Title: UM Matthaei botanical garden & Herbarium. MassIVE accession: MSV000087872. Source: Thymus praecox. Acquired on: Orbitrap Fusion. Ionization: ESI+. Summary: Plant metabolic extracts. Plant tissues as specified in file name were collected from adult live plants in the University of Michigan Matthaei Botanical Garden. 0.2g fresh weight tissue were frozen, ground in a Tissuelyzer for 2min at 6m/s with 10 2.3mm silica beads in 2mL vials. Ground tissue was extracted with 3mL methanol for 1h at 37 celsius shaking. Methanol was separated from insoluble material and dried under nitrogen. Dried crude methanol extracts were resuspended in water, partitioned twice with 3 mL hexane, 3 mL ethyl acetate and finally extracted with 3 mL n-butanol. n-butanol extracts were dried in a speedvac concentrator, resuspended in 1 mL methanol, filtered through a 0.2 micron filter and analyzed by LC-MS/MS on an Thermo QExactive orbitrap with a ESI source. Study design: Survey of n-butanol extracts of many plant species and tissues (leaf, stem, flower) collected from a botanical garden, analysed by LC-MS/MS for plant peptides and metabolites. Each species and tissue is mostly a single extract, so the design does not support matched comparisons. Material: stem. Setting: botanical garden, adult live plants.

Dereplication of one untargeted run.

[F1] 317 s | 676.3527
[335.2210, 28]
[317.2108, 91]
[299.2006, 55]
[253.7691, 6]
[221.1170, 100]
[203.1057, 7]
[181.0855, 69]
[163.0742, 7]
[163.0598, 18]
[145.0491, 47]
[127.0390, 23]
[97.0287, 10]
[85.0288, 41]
C32H54NO14+; most likely C32H50O14 as [M+NH4]+. No structure assigned. Estimated probability 0.98.
Annotated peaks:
  m/z 335.2210 C20H31O4+
  m/z 317.2108 C20H29O3+
  m/z 299.2006 C20H27O2+
  m/z 221.1170 C13H17O3+
  m/z 203.1057 C13H15O2+
  m/z 181.0855 C10H13O3+
  m/z 163.0742 C10H11O2+
  m/z 163.0598 C6H11O5+
  m/z 145.0491 C6H9O4+
  m/z 127.0390 C6H7O3+
  m/z 97.0287 C5H5O2+
  m/z 85.0288 C4H5O2+

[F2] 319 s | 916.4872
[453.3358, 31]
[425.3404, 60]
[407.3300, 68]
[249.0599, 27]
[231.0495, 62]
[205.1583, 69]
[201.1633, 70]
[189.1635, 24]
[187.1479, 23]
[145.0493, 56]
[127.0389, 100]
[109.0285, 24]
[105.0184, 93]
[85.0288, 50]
C45H74NO18+; most likely C45H70O18 as [M+NH4]+. No structure assigned. Estimated probability 0.99.
Annotated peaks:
  m/z 453.3358 C30H45O3+
  m/z 425.3404 C29H45O2+
  m/z 407.3300 C29H43O+
  m/z 249.0599 C9H13O8+
  m/z 231.0495 C9H11O7+
  m/z 205.1583 C14H21O+
  m/z 201.1633 C15H21+
  m/z 189.1635 C14H21+
  m/z 187.1479 C14H19+
  m/z 145.0493 C6H9O4+
  m/z 127.0389 C6H7O3+
  m/z 109.0285 C6H5O2+
  m/z 105.0184 C3H5O4+
  m/z 85.0288 C4H5O2+

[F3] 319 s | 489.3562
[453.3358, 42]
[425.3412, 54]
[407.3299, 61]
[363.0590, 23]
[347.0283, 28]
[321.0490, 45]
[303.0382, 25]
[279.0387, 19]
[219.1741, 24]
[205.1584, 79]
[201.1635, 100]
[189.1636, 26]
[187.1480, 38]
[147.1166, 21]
C30H49O5+; most likely C30H48O5 as [M+H]+. No structure assigned. Class: Prenol lipids. Estimated probability 0.95.
Annotated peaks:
  m/z 453.3358 C30H45O3+ (2 H2O lost)
  m/z 425.3412 C29H45O2+ (CH2O2 + H2O lost)
  m/z 407.3299 C29H43O+ (CH6O4 lost)
  m/z 219.1741 C15H23O+
  m/z 205.1584 C14H21O+
  m/z 201.1635 C15H21+
  m/z 189.1636 C14H21+
  m/z 187.1480 C14H19+
  m/z 147.1166 C11H15+

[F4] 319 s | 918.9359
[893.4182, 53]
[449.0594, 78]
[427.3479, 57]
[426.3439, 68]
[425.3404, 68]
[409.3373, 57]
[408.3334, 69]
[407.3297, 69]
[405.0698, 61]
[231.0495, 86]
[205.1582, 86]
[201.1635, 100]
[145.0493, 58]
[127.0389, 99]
Unknown.

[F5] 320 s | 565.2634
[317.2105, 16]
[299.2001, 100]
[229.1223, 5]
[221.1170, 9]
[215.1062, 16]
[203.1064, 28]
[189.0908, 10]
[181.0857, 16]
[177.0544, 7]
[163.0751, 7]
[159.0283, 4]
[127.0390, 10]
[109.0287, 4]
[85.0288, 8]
C29H41O11+; most likely C29H40O11 as [M+H]+. No structure assigned. Estimated probability 0.96.
Annotated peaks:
  m/z 317.2105 C20H29O3+
  m/z 299.2001 C20H27O2+
  m/z 229.1223 C15H17O2+
  m/z 221.1170 C13H17O3+
  m/z 215.1062 C14H15O2+
  m/z 203.1064 C13H15O2+
  m/z 189.0908 C12H13O2+
  m/z 181.0857 C10H13O3+
  m/z 177.0544 C10H9O3+
  m/z 163.0751 C10H11O2+
  m/z 159.0283 C6H7O5+
  m/z 127.0390 C6H7O3+
  m/z 109.0287 C6H5O2+
  m/z 85.0288 C4H5O2+

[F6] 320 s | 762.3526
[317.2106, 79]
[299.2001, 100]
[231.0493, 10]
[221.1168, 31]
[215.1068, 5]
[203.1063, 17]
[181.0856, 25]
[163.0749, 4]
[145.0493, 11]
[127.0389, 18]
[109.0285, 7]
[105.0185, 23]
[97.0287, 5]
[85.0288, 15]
C35H56NO17+; most likely C35H52O17 as [M+NH4]+. No structure assigned. Estimated probability 0.98.
Annotated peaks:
  m/z 317.2106 C20H29O3+
  m/z 299.2001 C20H27O2+
  m/z 231.0493 C9H11O7+
  m/z 221.1168 C13H17O3+
  m/z 215.1068 C14H15O2+
  m/z 203.1063 C13H15O2+
  m/z 181.0856 C10H13O3+
  m/z 163.0749 C10H11O2+
  m/z 145.0493 C6H9O4+
  m/z 127.0389 C6H7O3+
  m/z 109.0285 C6H5O2+
  m/z 105.0185 C3H5O4+
  m/z 97.0287 C5H5O2+
  m/z 85.0288 C4H5O2+

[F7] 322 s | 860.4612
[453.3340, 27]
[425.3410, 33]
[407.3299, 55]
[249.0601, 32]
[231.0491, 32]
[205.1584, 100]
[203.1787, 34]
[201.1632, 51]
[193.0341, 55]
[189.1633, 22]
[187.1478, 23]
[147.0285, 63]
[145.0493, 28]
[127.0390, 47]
C42H70NO17+; most likely C42H66O17 as [M+NH4]+. No structure assigned. Estimated probability 0.98.
Annotated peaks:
  m/z 453.3340 C30H45O3+
  m/z 425.3410 C29H45O2+
  m/z 407.3299 C29H43O+
  m/z 249.0601 C9H13O8+
  m/z 231.0491 C9H11O7+
  m/z 205.1584 C14H21O+
  m/z 203.1787 C15H23+
  m/z 201.1632 C15H21+
  m/z 193.0341 C6H9O7+
  m/z 189.1633 C14H21+
  m/z 187.1478 C14H19+
  m/z 147.0285 C5H7O5+
  m/z 145.0493 C6H9O4+
  m/z 127.0390 C6H7O3+

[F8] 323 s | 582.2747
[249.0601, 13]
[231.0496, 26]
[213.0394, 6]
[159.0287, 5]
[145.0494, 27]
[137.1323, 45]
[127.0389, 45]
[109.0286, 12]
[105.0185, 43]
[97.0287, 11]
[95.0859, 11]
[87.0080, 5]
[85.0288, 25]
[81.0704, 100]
C25H44NO14+; most likely C25H40O14 as [M+NH4]+. No structure assigned. Estimated probability 0.99.
Annotated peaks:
  m/z 249.0601 C9H13O8+
  m/z 231.0496 C9H11O7+
  m/z 213.0394 C9H9O6+
  m/z 159.0287 C6H7O5+
  m/z 145.0494 C6H9O4+
  m/z 137.1323 C10H17+
  m/z 127.0389 C6H7O3+
  m/z 109.0286 C6H5O2+
  m/z 105.0185 C3H5O4+
  m/z 97.0287 C5H5O2+
  m/z 95.0859 C7H11+
  m/z 87.0080 C3H3O3+
  m/z 85.0288 C4H5O2+
  m/z 81.0704 C6H9+

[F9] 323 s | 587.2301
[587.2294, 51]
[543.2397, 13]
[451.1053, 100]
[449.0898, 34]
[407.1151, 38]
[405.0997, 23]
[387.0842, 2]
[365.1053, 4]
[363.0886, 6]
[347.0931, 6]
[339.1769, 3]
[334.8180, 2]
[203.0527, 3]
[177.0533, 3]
C25H40NaO14+; most likely C25H40O14 as [M+Na]+. No structure assigned. Estimated probability 0.98.
Annotated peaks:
  m/z 587.2294 C25H40NaO14+ (precursor)
  m/z 543.2397 C24H40NaO12+ (CO2 lost)
  m/z 407.1151 C14H24NaO12+
  m/z 405.0997 C14H22NaO12+
  m/z 365.1053 C12H22NaO11+
  m/z 363.0886 C12H20NaO11+
  m/z 347.0931 C12H20NaO10+

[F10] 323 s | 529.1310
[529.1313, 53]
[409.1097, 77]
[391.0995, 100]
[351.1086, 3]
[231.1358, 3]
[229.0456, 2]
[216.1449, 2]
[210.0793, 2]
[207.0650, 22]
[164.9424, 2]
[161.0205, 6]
C24H26NaO12+; most likely C24H26O12 as [M+Na]+. No structure assigned. Class: Cinnamic acids and derivatives. Estimated probability 0.98.
Annotated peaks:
  m/z 529.1313 C24H26NaO12+ (precursor)
  m/z 409.1097 C17H22NaO10+
  m/z 391.0995 C17H20NaO9+
  m/z 207.0650 C11H11O4+
  m/z 161.0205 C7H6NaO3+

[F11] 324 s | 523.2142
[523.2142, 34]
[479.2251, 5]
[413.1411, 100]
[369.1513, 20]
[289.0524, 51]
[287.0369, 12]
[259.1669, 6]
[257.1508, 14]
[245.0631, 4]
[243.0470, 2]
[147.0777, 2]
C24H36NaO11+; most likely C24H36O11 as [M+Na]+. No structure assigned. Estimated probability 0.97.
Annotated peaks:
  m/z 523.2142 C24H36NaO11+ (precursor)
  m/z 479.2251 C23H36NaO9+ (CO2 lost)
  m/z 413.1411 C17H26NaO10+
  m/z 369.1513 C16H26NaO8+
  m/z 289.0524 C9H14NaO9+
  m/z 287.0369 C9H12NaO9+
  m/z 259.1669 C15H24NaO2+
  m/z 257.1508 C15H22NaO2+

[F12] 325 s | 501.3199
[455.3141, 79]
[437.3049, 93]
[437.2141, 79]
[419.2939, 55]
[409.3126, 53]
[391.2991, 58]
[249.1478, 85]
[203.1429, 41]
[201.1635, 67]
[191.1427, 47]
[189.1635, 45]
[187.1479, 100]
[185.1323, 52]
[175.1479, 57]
The ion is C30H45O6+. Class: Prenol lipids. Estimated probability 1.00.
Annotated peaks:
  m/z 455.3141 C29H43O4+ (CH2O2 lost)
  m/z 437.3049 C29H41O3+ (CH2O2 + H2O lost)
  m/z 419.2939 C29H39O2+ (CH6O4 lost)
  m/z 391.2991 C28H39O+
  m/z 249.1478 C15H21O3+
  m/z 203.1429 C14H19O+
  m/z 201.1635 C15H21+
  m/z 191.1427 C13H19O+
  m/z 189.1635 C14H21+
  m/z 187.1479 C14H19+
  m/z 185.1323 C14H17+
  m/z 175.1479 C13H19+

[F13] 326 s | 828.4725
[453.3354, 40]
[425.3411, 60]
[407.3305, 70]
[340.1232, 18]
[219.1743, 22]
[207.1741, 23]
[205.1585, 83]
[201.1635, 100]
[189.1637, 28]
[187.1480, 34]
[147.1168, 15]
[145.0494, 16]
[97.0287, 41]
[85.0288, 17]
C42H70NO15+; most likely C42H66O15 as [M+NH4]+. No structure assigned. Estimated probability 0.99.
Annotated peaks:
  m/z 453.3354 C30H45O3+
  m/z 425.3411 C29H45O2+
  m/z 407.3305 C29H43O+
  m/z 340.1232 C12H22NO10+
  m/z 219.1743 C15H23O+
  m/z 207.1741 C14H23O+
  m/z 205.1585 C14H21O+
  m/z 201.1635 C15H21+
  m/z 189.1637 C14H21+
  m/z 187.1480 C14H19+
  m/z 147.1168 C11H15+
  m/z 145.0494 C6H9O4+
  m/z 97.0287 C5H5O2+
  m/z 85.0288 C4H5O2+

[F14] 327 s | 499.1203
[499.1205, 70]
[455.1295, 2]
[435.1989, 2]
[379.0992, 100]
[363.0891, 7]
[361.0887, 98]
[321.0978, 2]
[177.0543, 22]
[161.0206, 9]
C23H24NaO11+; most likely C23H24O11 as [M+Na]+. No structure assigned. Class: Cinnamic acids and derivatives. Estimated probability 1.00.
Annotated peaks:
  m/z 499.1205 C23H24NaO11+ (precursor)
  m/z 379.0992 C16H20NaO9+
  m/z 361.0887 C16H18NaO8+
  m/z 177.0543 C10H9O3+
  m/z 161.0206 C7H6NaO3+
Possible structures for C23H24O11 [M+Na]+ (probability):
  0.49 COc1cc(C=CC(=O)OCC2OC(Oc3ccccc3C(=O)O)C(O)C(O)C2O)ccc1O
  0.51 not listed

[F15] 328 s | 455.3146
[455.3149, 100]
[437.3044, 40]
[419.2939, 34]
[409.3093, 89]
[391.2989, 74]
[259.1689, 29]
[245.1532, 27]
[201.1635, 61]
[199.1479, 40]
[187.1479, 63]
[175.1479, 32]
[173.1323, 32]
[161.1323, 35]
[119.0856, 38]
Level 3: related to the [M+H]+ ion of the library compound, C=C(C)C1CCC2(C(=O)O)CCC3(C)C(CCC4C5(C)CCC(=O)C(C)(C)C5C(O)CC43C)C12, with -CH4 (-16.0313 Da). Ion C29H43O4+, neutral C29H42O4. The link is tentative. Possibly an in-source product of F12.
Annotated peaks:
  m/z 455.3149 C29H43O4+ (precursor)
  m/z 437.3044 C29H41O3+ (H2O lost)
  m/z 419.2939 C29H39O2+ (2 H2O lost)
  m/z 391.2989 C28H39O+ (CH2O2 + H2O lost)
  m/z 201.1635 C15H21+
  m/z 199.1479 C15H19+
  m/z 187.1479 C14H19+
  m/z 175.1479 C13H19+
  m/z 173.1323 C13H17+
  m/z 161.1323 C12H17+
  m/z 119.0856 C9H11+

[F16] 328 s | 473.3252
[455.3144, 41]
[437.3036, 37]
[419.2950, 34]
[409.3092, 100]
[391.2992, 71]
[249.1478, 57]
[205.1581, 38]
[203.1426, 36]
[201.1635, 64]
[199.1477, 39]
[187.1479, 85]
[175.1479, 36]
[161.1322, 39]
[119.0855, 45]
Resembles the [M+H]+ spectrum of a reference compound (C=C(C)C1CCC2(C(=O)O)CCC3(C)C(CCC4C5(C)CCC(=O)C(C)(C)C5C(O)CC43C)C12, m/z 471.3469); the precursor differs by +O -CH2. That gives C29H44O5 ([M+H]+). Treat the relationship as a lead only.
Annotated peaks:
  m/z 455.3144 C29H43O4+ (H2O lost)
  m/z 437.3036 C29H41O3+ (2 H2O lost)
  m/z 409.3092 C28H41O2+ (CH2O2 + H2O lost)
  m/z 391.2992 C28H39O+ (CH6O4 lost)
  m/z 205.1581 C14H21O+
  m/z 203.1426 C14H19O+
  m/z 201.1635 C15H21+
  m/z 199.1477 C15H19+
  m/z 187.1479 C14H19+
  m/z 175.1479 C13H19+
  m/z 161.1322 C12H17+
  m/z 119.0855 C9H11+

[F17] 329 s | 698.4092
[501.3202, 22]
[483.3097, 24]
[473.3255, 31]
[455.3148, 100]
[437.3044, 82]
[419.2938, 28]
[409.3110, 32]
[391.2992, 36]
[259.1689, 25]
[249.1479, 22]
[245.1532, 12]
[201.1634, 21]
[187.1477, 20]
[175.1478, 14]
C36H60NO12+; most likely C36H56O12 as [M+NH4]+. No structure assigned. Class: Prenol lipids. Estimated probability 1.00.
Annotated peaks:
  m/z 501.3202 C30H45O6+
  m/z 473.3255 C29H45O5+
  m/z 455.3148 C29H43O4+
  m/z 409.3110 C28H41O2+
  m/z 259.1689 C17H23O2+
  m/z 249.1479 C15H21O3+
  m/z 245.1532 C16H21O2+
  m/z 201.1634 C15H21+
  m/z 187.1477 C14H19+
  m/z 175.1478 C13H19+
Possible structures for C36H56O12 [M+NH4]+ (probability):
  0.09 Suavissimoside R1, CC1CCC2(C(=O)OC3OC(CO)C(O)C(O)C3O)CCC3(C)C(=CCC4C5(C)CC(O)C(O)C(C)(C(=O)O)C5CCC43C)C2C1(C)O
  0.04 CC1(C)CCC2(C(=O)OC3OC(CO)C(O)C(O)C3O)CCC3(C)C(=CCC4C5(C)CC(O)C(O)C(C)(OC=O)C5CCC43C)C2C1O
  0.87 not listed

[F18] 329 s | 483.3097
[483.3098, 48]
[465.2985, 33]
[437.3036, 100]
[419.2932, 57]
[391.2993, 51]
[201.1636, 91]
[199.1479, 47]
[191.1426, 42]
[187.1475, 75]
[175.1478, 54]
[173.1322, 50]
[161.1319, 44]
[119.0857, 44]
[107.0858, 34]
The ion is C30H43O5+. Estimated probability 0.99.
Annotated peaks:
  m/z 483.3098 C30H43O5+ (precursor)
  m/z 465.2985 C30H41O4+ (H2O lost)
  m/z 437.3036 C29H41O3+ (CH2O2 lost)
  m/z 419.2932 C29H39O2+ (CH2O2 + H2O lost)
  m/z 391.2993 C28H39O+ (C2H4O4 lost)
  m/z 201.1636 C15H21+
  m/z 199.1479 C15H19+
  m/z 191.1426 C13H19O+
  m/z 187.1475 C14H19+
  m/z 175.1478 C13H19+
  m/z 173.1322 C13H17+
  m/z 161.1319 C12H17+
  m/z 119.0857 C9H11+
  m/z 107.0858 C8H11+

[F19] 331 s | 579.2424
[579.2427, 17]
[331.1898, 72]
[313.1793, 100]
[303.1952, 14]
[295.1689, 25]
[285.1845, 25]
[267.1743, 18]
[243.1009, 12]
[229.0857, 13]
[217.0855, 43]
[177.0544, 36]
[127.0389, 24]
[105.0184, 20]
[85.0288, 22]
C29H39O12+; most likely C29H38O12 as [M+H]+. No structure assigned. Class: Prenol lipids. Estimated probability 0.94.
Annotated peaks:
  m/z 579.2427 C29H39O12+ (precursor)
  m/z 331.1898 C20H27O4+
  m/z 313.1793 C20H25O3+
  m/z 303.1952 C19H27O3+
  m/z 295.1689 C20H23O2+
  m/z 285.1845 C19H25O2+
  m/z 267.1743 C19H23O+
  m/z 243.1009 C15H15O3+
  m/z 229.0857 C14H13O3+
  m/z 217.0855 C13H13O3+
  m/z 177.0544 C10H9O3+
  m/z 127.0389 C6H7O3+
  m/z 105.0184 C3H5O4+
  m/z 85.0288 C4H5O2+

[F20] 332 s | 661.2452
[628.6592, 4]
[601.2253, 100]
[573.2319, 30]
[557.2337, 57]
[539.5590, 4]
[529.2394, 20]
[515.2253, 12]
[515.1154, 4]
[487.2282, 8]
C31H42NaO14+; most likely C31H42O14 as [M+Na]+. No structure assigned. Estimated probability 0.92.
Annotated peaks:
  m/z 601.2253 C29H38NaO12+ (C2H4O2 lost)
  m/z 557.2337 C28H38NaO10+
  m/z 529.2394 C27H38NaO9+
  m/z 515.1154 C23H24NaO12+
  m/z 487.2282 C25H36NaO8+

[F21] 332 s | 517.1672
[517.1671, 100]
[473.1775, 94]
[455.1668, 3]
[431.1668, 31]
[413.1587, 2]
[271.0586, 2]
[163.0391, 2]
C24H30NaO11+; most likely C24H30O11 as [M+Na]+. No structure assigned. Estimated probability 0.98.
Annotated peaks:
  m/z 517.1671 C24H30NaO11+ (precursor)
  m/z 473.1775 C23H30NaO9+ (CO2 lost)
  m/z 431.1668 C21H28NaO8+ (C3H2O3 lost)

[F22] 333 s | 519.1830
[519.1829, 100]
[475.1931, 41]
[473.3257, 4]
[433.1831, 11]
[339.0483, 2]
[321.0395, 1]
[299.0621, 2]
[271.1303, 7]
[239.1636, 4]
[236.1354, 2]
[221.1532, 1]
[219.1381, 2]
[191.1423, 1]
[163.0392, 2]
C24H32NaO11+; most likely C24H32O11 as [M+Na]+. No structure assigned. Estimated probability 0.93.
Annotated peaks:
  m/z 519.1829 C24H32NaO11+ (precursor)
  m/z 475.1931 C23H32NaO9+ (CO2 lost)
  m/z 433.1831 C21H30NaO8+ (C3H2O3 lost)
  m/z 271.1303 C15H20NaO3+
  m/z 239.1636 C14H23O3+
  m/z 163.0392 C9H7O3+

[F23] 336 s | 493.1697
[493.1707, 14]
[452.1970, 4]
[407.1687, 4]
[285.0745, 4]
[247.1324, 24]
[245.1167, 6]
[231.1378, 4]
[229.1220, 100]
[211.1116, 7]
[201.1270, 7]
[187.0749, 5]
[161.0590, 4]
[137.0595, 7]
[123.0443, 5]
The ion is C24H29O11+. Estimated probability 0.93.
Annotated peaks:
  m/z 493.1707 C24H29O11+ (precursor)
  m/z 407.1687 C21H27O8+ (C3H2O3 lost)
  m/z 285.0745 C16H13O5+
  m/z 247.1324 C15H19O3+
  m/z 245.1167 C15H17O3+
  m/z 229.1220 C15H17O2+
  m/z 211.1116 C15H15O+
  m/z 201.1270 C14H17O+
  m/z 187.0749 C12H11O2+
  m/z 137.0595 C8H9O2+
  m/z 123.0443 C7H7O2+

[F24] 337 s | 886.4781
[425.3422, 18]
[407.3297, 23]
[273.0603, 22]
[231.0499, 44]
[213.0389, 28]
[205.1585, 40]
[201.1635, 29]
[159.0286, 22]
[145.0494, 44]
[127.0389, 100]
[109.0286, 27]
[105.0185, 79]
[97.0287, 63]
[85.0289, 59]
C44H72NO17+; most likely C44H68O17 as [M+NH4]+. No structure assigned. Estimated probability 0.98.
Annotated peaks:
  m/z 425.3422 C29H45O2+
  m/z 407.3297 C29H43O+
  m/z 273.0603 C11H13O8+
  m/z 231.0499 C9H11O7+
  m/z 213.0389 C9H9O6+
  m/z 205.1585 C14H21O+
  m/z 201.1635 C15H21+
  m/z 159.0286 C6H7O5+
  m/z 145.0494 C6H9O4+
  m/z 127.0389 C6H7O3+
  m/z 109.0286 C6H5O2+
  m/z 105.0185 C3H5O4+
  m/z 97.0287 C5H5O2+
  m/z 85.0289 C4H5O2+

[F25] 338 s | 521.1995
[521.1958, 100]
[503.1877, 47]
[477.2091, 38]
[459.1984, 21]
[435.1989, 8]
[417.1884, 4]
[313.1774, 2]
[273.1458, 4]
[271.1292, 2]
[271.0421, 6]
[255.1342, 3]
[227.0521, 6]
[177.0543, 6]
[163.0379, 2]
C24H34NaO11+; most likely C24H34O11 as [M+Na]+. No structure assigned. Estimated probability 0.94.
Annotated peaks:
  m/z 521.1958 C24H34NaO11+ (precursor)
  m/z 503.1877 C24H32NaO10+ (H2O lost)
  m/z 477.2091 C23H34NaO9+ (CO2 lost)
  m/z 459.1984 C23H32NaO8+ (CH2O3 lost)
  m/z 435.1989 C21H32NaO8+ (C3H2O3 lost)
  m/z 313.1774 C18H26NaO3+
  m/z 273.1458 C15H22NaO3+
  m/z 271.0421 C9H12NaO8+
  m/z 255.1342 C15H20NaO2+
  m/z 227.0521 C8H12NaO6+
  m/z 177.0543 C10H9O3+

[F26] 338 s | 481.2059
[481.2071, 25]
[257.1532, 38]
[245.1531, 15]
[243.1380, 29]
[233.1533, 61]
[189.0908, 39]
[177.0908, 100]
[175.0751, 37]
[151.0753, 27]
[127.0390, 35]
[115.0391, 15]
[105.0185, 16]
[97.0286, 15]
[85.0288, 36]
C24H33O10+; most likely C24H32O10 as [M+H]+. No structure assigned. Estimated probability 0.92.
Annotated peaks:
  m/z 481.2071 C24H33O10+ (precursor)
  m/z 257.1532 C17H21O2+
  m/z 245.1531 C16H21O2+
  m/z 243.1380 C16H19O2+
  m/z 233.1533 C15H21O2+
  m/z 189.0908 C12H13O2+
  m/z 177.0908 C11H13O2+
  m/z 175.0751 C11H11O2+
  m/z 151.0753 C9H11O2+
  m/z 127.0390 C6H7O3+
  m/z 115.0391 C5H7O3+
  m/z 105.0185 C3H5O4+
  m/z 97.0286 C5H5O2+
  m/z 85.0288 C4H5O2+

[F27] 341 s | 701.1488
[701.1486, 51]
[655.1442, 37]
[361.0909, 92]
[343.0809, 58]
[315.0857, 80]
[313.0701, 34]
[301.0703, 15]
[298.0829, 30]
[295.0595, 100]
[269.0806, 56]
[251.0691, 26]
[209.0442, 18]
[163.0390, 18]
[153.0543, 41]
C36H29O15+; most likely C36H28O15 as [M+H]+. No structure assigned. Estimated probability 0.97.
Annotated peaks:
  m/z 701.1486 C36H29O15+ (precursor)
  m/z 655.1442 C35H27O13+ (CH2O2 lost)
  m/z 361.0909 C18H17O8+
  m/z 343.0809 C18H15O7+
  m/z 315.0857 C17H15O6+
  m/z 313.0701 C17H13O6+
  m/z 301.0703 C16H13O6+
  m/z 298.0829 C17H14O5+•
  m/z 295.0595 C17H11O5+
  m/z 269.0806 C16H13O4+
  m/z 251.0691 C16H11O3+
  m/z 209.0442 C10H9O5+
  m/z 163.0390 C9H7O3+
  m/z 153.0543 C8H9O3+

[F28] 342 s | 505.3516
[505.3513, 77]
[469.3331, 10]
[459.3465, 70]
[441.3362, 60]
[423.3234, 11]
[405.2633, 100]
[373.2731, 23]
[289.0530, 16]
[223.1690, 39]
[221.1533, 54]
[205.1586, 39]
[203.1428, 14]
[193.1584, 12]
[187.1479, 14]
C30H49O6+; most likely C30H48O6 as [M+H]+. No structure assigned. Estimated probability 0.86.
Annotated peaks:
  m/z 505.3513 C30H49O6+ (precursor)
  m/z 459.3465 C29H47O4+ (CH2O2 lost)
  m/z 441.3362 C29H45O3+ (CH2O2 + H2O lost)
  m/z 423.3234 C29H43O2+ (CH6O4 lost)
  m/z 405.2633 C24H37O5+
  m/z 373.2731 C24H37O3+
  m/z 223.1690 C14H23O2+
  m/z 221.1533 C14H21O2+
  m/z 205.1586 C14H21O+
  m/z 203.1428 C14H19O+
  m/z 193.1584 C13H21O+
  m/z 187.1479 C14H19+

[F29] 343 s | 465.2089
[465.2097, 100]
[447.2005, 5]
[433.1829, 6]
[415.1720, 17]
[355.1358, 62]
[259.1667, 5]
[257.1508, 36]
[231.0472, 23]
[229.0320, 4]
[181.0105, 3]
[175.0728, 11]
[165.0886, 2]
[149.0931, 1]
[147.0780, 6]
C22H34NaO9+; most likely C22H34O9 as [M+Na]+. No structure assigned. Estimated probability 0.98.
Annotated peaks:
  m/z 465.2097 C22H34NaO9+ (precursor)
  m/z 447.2005 C22H32NaO8+ (H2O lost)
  m/z 433.1829 C21H30NaO8+ (CH4O lost)
  m/z 355.1358 C15H24NaO8+
  m/z 259.1667 C15H24NaO2+
  m/z 257.1508 C15H22NaO2+
  m/z 231.0472 C7H12NaO7+
  m/z 229.0320 C7H10NaO7+
  m/z 181.0105 C6H6NaO5+
  m/z 175.0728 C9H12NaO2+
  m/z 147.0780 C8H12NaO+

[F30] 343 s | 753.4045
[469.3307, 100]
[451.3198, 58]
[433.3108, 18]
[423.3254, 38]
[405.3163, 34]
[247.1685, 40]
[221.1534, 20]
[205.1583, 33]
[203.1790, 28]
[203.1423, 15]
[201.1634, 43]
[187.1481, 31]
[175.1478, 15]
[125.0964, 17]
C39H61O14+; most likely C39H60O14 as [M+H]+. No structure assigned. Estimated probability 0.97.
Annotated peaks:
  m/z 469.3307 C30H45O4+
  m/z 451.3198 C30H43O3+
  m/z 433.3108 C30H41O2+
  m/z 423.3254 C29H43O2+
  m/z 405.3163 C29H41O+
  m/z 247.1685 C16H23O2+
  m/z 221.1534 C14H21O2+
  m/z 205.1583 C14H21O+
  m/z 203.1790 C15H23+
  m/z 203.1423 C14H19O+
  m/z 201.1634 C15H21+
  m/z 187.1481 C14H19+
  m/z 175.1478 C13H19+
  m/z 125.0964 C8H13O+

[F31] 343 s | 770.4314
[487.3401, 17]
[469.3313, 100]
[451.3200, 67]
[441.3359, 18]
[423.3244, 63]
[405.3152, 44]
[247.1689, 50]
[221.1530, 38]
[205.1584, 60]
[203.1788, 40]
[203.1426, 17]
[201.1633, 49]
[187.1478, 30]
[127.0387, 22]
C39H64NO14+; most likely C39H60O14 as [M+NH4]+. No structure assigned. Estimated probability 0.97.
Annotated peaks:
  m/z 487.3401 C30H47O5+
  m/z 469.3313 C30H45O4+
  m/z 451.3200 C30H43O3+
  m/z 441.3359 C29H45O3+
  m/z 423.3244 C29H43O2+
  m/z 405.3152 C29H41O+
  m/z 247.1689 C16H23O2+
  m/z 221.1530 C14H21O2+
  m/z 205.1584 C14H21O+
  m/z 203.1788 C15H23+
  m/z 203.1426 C14H19O+
  m/z 201.1633 C15H21+
  m/z 187.1478 C14H19+
  m/z 127.0387 C6H7O3+

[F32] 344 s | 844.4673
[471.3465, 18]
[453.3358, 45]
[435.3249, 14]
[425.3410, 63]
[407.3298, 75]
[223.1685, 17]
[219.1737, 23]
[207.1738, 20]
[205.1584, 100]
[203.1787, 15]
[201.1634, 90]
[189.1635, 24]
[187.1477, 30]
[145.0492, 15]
C42H70NO16+; most likely C42H66O16 as [M+NH4]+. No structure assigned. Estimated probability 0.99.
Annotated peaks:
  m/z 471.3465 C30H47O4+
  m/z 453.3358 C30H45O3+
  m/z 435.3249 C30H43O2+
  m/z 425.3410 C29H45O2+
  m/z 407.3298 C29H43O+
  m/z 223.1685 C14H23O2+
  m/z 219.1737 C15H23O+
  m/z 207.1738 C14H23O+
  m/z 205.1584 C14H21O+
  m/z 203.1787 C15H23+
  m/z 201.1634 C15H21+
  m/z 189.1635 C14H21+
  m/z 187.1477 C14H19+
  m/z 145.0492 C6H9O4+

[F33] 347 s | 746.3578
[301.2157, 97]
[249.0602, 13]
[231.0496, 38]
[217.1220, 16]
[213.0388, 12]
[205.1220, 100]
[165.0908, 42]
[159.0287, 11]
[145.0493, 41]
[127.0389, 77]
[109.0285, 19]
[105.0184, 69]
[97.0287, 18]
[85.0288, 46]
C35H56NO16+; most likely C35H52O16 as [M+NH4]+. No structure assigned. Class: Prenol lipids. Estimated probability 0.99.
Annotated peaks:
  m/z 301.2157 C20H29O2+
  m/z 249.0602 C9H13O8+
  m/z 231.0496 C9H11O7+
  m/z 217.1220 C14H17O2+
  m/z 213.0388 C9H9O6+
  m/z 205.1220 C13H17O2+
  m/z 165.0908 C10H13O2+
  m/z 159.0287 C6H7O5+
  m/z 145.0493 C6H9O4+
  m/z 127.0389 C6H7O3+
  m/z 109.0285 C6H5O2+
  m/z 105.0184 C3H5O4+
  m/z 97.0287 C5H5O2+
  m/z 85.0288 C4H5O2+
